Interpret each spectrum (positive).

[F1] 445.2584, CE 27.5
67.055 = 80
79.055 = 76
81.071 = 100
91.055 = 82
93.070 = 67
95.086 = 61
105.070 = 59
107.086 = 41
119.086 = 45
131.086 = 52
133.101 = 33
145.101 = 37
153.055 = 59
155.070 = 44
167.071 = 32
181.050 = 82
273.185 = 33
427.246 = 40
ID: Composition C26H37O6+; not identified further. Confidence 0.99.
Annotated peaks: 273.185 = C18H25O2+ | 181.050 = C9H9O4+ | 167.071 = C9H11O3+ | 155.070 = C8H11O3+ | 153.055 = C8H9O3+ | 145.101 = C11H13+ | 133.101 = C10H13+ | 131.086 = C10H11+ | 119.086 = C9H11+ | 107.086 = C8H11+ | 105.070 = C8H9+ | 95.086 = C7H11+ | 93.070 = C7H9+ | 91.055 = C7H7+ | 81.071 = C6H9+ | 79.055 = C6H7+ | 67.055 = C5H7+

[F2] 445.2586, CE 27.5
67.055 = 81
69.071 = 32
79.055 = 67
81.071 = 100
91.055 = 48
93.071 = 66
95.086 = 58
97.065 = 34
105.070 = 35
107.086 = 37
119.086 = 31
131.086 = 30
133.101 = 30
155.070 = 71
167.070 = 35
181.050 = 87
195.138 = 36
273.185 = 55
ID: Composition C26H37O6+; not identified further. Confidence 0.99.
Annotated peaks: 273.185 = C18H25O2+ | 195.138 = C12H19O2+ | 181.050 = C9H9O4+ | 167.070 = C9H11O3+ | 155.070 = C8H11O3+ | 133.101 = C10H13+ | 131.086 = C10H11+ | 119.086 = C9H11+ | 107.086 = C8H11+ | 105.070 = C8H9+ | 97.065 = C6H9O+ | 95.086 = C7H11+ | 93.071 = C7H9+ | 91.055 = C7H7+ | 81.071 = C6H9+ | 79.055 = C6H7+ | 69.071 = C5H9+ | 67.055 = C5H7+

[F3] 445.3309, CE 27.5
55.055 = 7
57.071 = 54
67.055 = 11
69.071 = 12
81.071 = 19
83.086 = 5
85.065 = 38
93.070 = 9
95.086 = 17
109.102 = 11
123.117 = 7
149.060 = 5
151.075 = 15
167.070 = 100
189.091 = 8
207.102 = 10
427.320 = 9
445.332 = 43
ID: Composition C28H45O4+; not identified further. Confidence 0.97.
Annotated peaks: 445.332 = precursor | 207.102 = C12H15O3+ | 189.091 = C12H13O2+ | 167.070 = C9H11O3+ | 151.075 = C9H11O2+ | 149.060 = C9H9O2+ | 123.117 = C9H15+ | 109.102 = C8H13+ | 95.086 = C7H11+ | 93.070 = C7H9+ | 85.065 = C5H9O+ | 83.086 = C6H11+ | 81.071 = C6H9+ | 69.071 = C5H9+ | 67.055 = C5H7+ | 57.071 = C4H9+ | 55.055 = C4H7+

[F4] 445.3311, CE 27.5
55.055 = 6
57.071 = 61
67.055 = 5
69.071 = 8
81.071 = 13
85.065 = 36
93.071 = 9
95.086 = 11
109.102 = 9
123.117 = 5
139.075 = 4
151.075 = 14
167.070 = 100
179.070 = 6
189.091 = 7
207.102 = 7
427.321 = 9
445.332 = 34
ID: Composition C28H45O4+; not identified further. Confidence 0.97.
Annotated peaks: 445.332 = precursor | 427.321 = C28H43O3+ (loss of H2O) | 207.102 = C12H15O3+ | 189.091 = C12H13O2+ | 179.070 = C10H11O3+ | 167.070 = C9H11O3+ | 151.075 = C9H11O2+ | 139.075 = C8H11O2+ | 123.117 = C9H15+ | 109.102 = C8H13+ | 95.086 = C7H11+ | 93.071 = C7H9+ | 85.065 = C5H9O+ | 81.071 = C6H9+ | 69.071 = C5H9+ | 67.055 = C5H7+ | 57.071 = C4H9+ | 55.055 = C4H7+

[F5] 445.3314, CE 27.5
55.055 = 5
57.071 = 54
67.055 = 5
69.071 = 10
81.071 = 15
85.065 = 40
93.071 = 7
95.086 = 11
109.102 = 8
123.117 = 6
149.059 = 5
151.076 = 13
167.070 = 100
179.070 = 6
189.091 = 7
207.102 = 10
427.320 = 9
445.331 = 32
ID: Composition C28H45O4+; not identified further. Confidence 0.97.
Annotated peaks: 445.331 = precursor | 427.320 = C28H43O3+ (loss of H2O) | 207.102 = C12H15O3+ | 189.091 = C12H13O2+ | 179.070 = C10H11O3+ | 167.070 = C9H11O3+ | 151.076 = C9H11O2+ | 149.059 = C9H9O2+ | 123.117 = C9H15+ | 109.102 = C8H13+ | 95.086 = C7H11+ | 93.071 = C7H9+ | 85.065 = C5H9O+ | 81.071 = C6H9+ | 69.071 = C5H9+ | 67.055 = C5H7+ | 57.071 = C4H9+ | 55.055 = C4H7+

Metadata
Organism listed for the study: Syzygium hancei
Mass spectrometer: Q Exactive
Title: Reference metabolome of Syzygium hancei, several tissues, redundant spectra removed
